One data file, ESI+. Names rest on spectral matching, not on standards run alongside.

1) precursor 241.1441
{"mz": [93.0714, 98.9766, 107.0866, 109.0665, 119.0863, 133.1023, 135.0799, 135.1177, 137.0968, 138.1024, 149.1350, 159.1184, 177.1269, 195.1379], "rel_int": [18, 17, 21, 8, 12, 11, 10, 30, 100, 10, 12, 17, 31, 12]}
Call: Likely formula C13H20O4 ([M+H]+, ion C13H21O4+). tR 198 s.
Peak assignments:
- 93.0714 C7H9+
- 107.0866 C8H11+
- 119.0863 C9H11+
- 133.1023 C10H13+
- 135.1177 C10H15+
- 137.0968 C9H13O+
- 159.1184 C12H15+ loss of CH6O4

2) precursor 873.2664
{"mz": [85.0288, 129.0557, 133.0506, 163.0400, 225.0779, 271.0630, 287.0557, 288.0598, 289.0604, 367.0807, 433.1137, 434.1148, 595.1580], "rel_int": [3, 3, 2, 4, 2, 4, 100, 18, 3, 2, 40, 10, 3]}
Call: The ion is C38H49O23+. Likely class: Flavonoids. tR 187 s.
Peak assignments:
- 271.0630 C15H11O5+
- 287.0557 C15H11O6+
- 433.1137 C21H21O10+

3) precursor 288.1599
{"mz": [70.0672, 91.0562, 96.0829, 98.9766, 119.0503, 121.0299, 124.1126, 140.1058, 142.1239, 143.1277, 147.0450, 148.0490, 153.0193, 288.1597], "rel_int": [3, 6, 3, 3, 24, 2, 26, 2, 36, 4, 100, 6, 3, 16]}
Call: [M+H]+, C17H21NO3, O=C(C=Cc1ccc(O)cc1)OCC1CCN2CCCC12, Thesinine [level 2]. Belongs to Cinnamic acids and derivatives. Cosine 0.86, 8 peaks. tR 197 s.
Peak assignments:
- 119.0503 C8H7O+ from *C=Cc1ccc(O)cc1
- 124.1126 C8H14N+ from *CC1CCN2CCCC12
- 142.1239 C8H16NO+ from *OCC1CCN2CCCC12
- 147.0450 C9H7O2+ coumaroyl acylium
- 288.1597 C17H22NO3+ precursor

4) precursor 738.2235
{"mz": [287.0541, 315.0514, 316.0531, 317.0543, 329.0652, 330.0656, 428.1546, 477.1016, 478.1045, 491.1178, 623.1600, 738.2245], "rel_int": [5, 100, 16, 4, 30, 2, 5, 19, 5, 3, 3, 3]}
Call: No annotation. tR 178 s.

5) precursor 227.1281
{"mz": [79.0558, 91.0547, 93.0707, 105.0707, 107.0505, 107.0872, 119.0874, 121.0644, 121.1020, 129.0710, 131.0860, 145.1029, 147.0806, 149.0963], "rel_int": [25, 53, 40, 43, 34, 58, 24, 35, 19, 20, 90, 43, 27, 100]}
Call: [M+H]+, C12H18O4, O=C(O)CC1CCC(=O)C1CC=CCCO, 12-hydroxyjasmonic acid [level 2]. Class: Lipids and lipid-like molecules / Fatty Acyls. tR 177 s.
Peak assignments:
- 91.0547 C7H7+
- 93.0707 C7H9+
- 105.0707 C8H9+
- 107.0505 C7H7O+
- 121.1020 C9H13+
- 129.0710 C10H9+ loss of C2H10O4
- 131.0860 C10H11+ loss of C2H8O4
- 145.1029 C11H13+ loss of CH6O4
- 147.0806 C10H11O+ loss of C2H8O3
- 149.0963 C10H13O+ loss of C2H6O3

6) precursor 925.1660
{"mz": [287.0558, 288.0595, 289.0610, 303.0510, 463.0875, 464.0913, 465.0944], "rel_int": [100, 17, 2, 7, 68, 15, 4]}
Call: The ion is C42H37O24+. Likely class: Flavonoids. tR 204 s.
Peak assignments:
- 287.0558 C15H11O6+
- 303.0510 C15H11O7+
- 463.0875 C21H19O12+

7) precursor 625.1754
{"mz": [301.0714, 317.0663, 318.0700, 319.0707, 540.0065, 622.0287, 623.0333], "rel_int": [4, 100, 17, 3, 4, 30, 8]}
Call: The ion is C28H33O16+. Likely class: Flavonoids. tR 213 s.
Peak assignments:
- 317.0663 C16H13O7+

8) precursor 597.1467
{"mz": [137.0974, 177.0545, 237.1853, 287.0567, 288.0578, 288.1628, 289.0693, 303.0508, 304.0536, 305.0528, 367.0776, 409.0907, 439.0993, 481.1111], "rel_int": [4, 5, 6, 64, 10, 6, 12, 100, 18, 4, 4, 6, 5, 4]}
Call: The ion is C26H29O16+. Likely class: Flavonoids. tR 195 s.
Peak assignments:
- 137.0974 C9H13O+
- 287.0567 C15H11O6+
- 303.0508 C15H11O7+

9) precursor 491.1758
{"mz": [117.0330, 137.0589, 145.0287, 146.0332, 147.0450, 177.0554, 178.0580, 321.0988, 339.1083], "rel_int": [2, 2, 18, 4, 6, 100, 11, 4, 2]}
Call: Likely formula C21H30O13 ([M+H]+, ion C21H31O13+). Likely class: Fatty Acyls. tR 173 s.
Peak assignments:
- 145.0287 C9H5O2+
- 147.0450 C9H7O2+
- 177.0554 C10H9O3+
Possible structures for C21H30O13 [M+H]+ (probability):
- COc1cc(C=CC(=O)OCC2OC(OCC(O)C(O)C(O)CO)C(O)C(O)C2O)ccc1O (in silico) 0.20
- something else 0.80

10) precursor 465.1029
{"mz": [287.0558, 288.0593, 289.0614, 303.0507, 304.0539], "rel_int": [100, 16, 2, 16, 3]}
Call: The ion is C21H21O12+. Likely class: Flavonoids. tR 204 s.
Peak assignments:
- 287.0558 C15H11O6+
- 303.0507 C15H11O7+

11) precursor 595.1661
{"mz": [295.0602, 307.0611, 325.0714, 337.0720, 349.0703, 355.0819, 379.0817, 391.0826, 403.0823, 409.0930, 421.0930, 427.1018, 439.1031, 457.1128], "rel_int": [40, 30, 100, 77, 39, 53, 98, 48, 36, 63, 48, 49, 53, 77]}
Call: [M+H]+, C27H30O15, O=c1cc(-c2ccc(O)cc2)oc2c(C3OC(CO)C(O)C(O)C3O)c(O)c(C3OC(CO)C(O)C(O)C3O)c(O)c12, Vicenin 2 [level 2] Alternative with the same formula: 5,7-dihydroxy-3-(4-hydroxyphenyl)-6,8-bis[3,4,5-trihydroxy-6-(hydroxymethyl)oxan-2-yl]chromen-4-one (O=c1c(-c2ccc(O)cc2)coc2c(C3OC(CO)C(O)C(O)C3O)c(O)c(C3OC(CO)C(O)C(O)C3O)c(O)c12). Belongs to Phenylpropanoids and polyketides / Flavonoids. tR 177 s.
Peak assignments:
- 307.0611 C18H11O5+
- 325.0714 C18H13O6+
- 337.0720 C19H13O6+
- 355.0819 C19H15O7+

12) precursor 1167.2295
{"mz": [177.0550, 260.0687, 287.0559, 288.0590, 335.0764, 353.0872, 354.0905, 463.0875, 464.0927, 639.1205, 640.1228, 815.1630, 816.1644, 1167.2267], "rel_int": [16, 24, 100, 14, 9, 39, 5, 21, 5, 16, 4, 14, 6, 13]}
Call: Unknown. tR 180 s.

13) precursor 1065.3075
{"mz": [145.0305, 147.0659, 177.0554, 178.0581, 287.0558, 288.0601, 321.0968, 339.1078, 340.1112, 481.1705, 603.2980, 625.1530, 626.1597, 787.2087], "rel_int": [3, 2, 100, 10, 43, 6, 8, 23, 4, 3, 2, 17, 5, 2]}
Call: Likely formula C48H56O27 ([M+H]+, ion C48H57O27+). Likely class: Flavonoids. tR 215 s.
Peak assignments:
- 177.0554 C10H9O3+
- 287.0558 C15H11O6+
- 339.1078 C16H19O8+

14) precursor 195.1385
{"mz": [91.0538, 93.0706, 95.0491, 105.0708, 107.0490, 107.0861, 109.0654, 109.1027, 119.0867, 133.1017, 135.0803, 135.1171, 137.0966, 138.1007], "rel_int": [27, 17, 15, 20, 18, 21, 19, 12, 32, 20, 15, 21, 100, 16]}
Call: The ion is C12H19O2+. Possibly formed in the source. tR 210 s.
Peak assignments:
- 91.0538 C7H7+
- 93.0706 C7H9+
- 95.0491 C6H7O+
- 105.0708 C8H9+ loss of C4H10O2
- 107.0490 C7H7O+ loss of C5H12O
- 107.0861 C8H11+ loss of C4H8O2
- 109.0654 C7H9O+ loss of C5H10O
- 109.1027 C8H13+ loss of C4H6O2
- 119.0867 C9H11+ loss of C3H8O2
- 133.1017 C10H13+ loss of C2H6O2
- 135.0803 C9H11O+ loss of C3H8O
- 135.1171 C10H15+ loss of C2H4O2
- 137.0966 C9H13O+ loss of C3H6O

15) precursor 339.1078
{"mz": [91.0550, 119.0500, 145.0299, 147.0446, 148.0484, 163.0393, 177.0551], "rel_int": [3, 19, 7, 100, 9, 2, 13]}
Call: The ion is C16H19O8+. tR 174 s.
Peak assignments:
- 119.0500 C8H7O+
- 145.0299 C9H5O2+
- 147.0446 C9H7O2+
- 177.0551 C10H9O3+

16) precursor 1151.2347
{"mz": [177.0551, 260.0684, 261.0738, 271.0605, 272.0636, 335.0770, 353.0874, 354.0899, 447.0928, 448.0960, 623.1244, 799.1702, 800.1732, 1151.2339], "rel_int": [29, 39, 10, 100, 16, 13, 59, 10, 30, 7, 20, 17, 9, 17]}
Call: No annotation. tR 188 s.

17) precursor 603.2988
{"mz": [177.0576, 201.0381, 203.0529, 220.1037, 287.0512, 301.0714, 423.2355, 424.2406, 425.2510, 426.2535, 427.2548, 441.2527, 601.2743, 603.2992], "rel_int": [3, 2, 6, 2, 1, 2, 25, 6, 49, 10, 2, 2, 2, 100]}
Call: Not annotated. tR 216 s.

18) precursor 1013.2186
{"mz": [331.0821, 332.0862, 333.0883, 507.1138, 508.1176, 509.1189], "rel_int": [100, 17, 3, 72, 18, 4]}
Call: The ion is C46H45O26+. tR 224 s.
Peak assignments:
- 331.0821 C17H15O7+
- 507.1138 C23H23O13+

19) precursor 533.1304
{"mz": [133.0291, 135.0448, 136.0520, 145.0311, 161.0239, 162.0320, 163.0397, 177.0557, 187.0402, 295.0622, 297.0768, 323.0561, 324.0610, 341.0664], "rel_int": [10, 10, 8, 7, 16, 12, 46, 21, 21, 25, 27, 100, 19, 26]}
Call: Likely formula C25H24O13 ([M+H]+, ion C25H25O13+). tR 206 s.
Peak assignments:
- 133.0291 C8H5O2+
- 135.0448 C8H7O2+
- 161.0239 C9H5O3+
- 162.0320 C9H6O3+•
- 163.0397 C9H7O3+
- 177.0557 C10H9O3+
- 187.0402 C11H7O3+
- 295.0622 C17H11O5+
- 297.0768 C17H13O5+
- 323.0561 C18H11O6+
- 341.0664 C18H13O7+
Possible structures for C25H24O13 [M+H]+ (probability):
- O=C(C=Cc1ccc2c(c1)OC(C(=O)O)C(c1ccc(O)c(O)c1)O2)OC1CC(O)(C(=O)O)CC(O)C1O (in silico) 0.19
- O=C(O)CC1OCC(O)C(O)C1OC(=O)C1=Cc2cc(O)c(O)cc2C(c2ccc(O)c(O)c2)C1C(=O)O 0.03
- something else 0.78

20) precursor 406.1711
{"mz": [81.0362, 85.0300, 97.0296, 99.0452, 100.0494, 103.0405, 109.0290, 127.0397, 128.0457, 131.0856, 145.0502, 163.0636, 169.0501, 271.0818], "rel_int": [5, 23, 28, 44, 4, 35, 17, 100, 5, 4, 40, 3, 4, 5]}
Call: Likely formula C17H24O10 ([M+NH4]+, ion C17H28NO10+). tR 179 s.
Peak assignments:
- 97.0296 C5H5O2+
- 99.0452 C5H7O2+
- 103.0405 C4H7O3+
- 109.0290 C6H5O2+
- 127.0397 C6H7O3+
- 131.0856 C10H11+
- 145.0502 C6H9O4+
- 271.0818 C12H15O7+

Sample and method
Species: Ceratotherium simum simum
Acquired on: maXis
Study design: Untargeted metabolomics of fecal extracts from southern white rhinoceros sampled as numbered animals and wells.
Sample: method: C18 RP-UHPLC, positive mode, Bruker maXis Impact; material: feces; extract: methanol
Project: SD Zoo - TheWilds - Maxis
Tags: Rhino, fecal
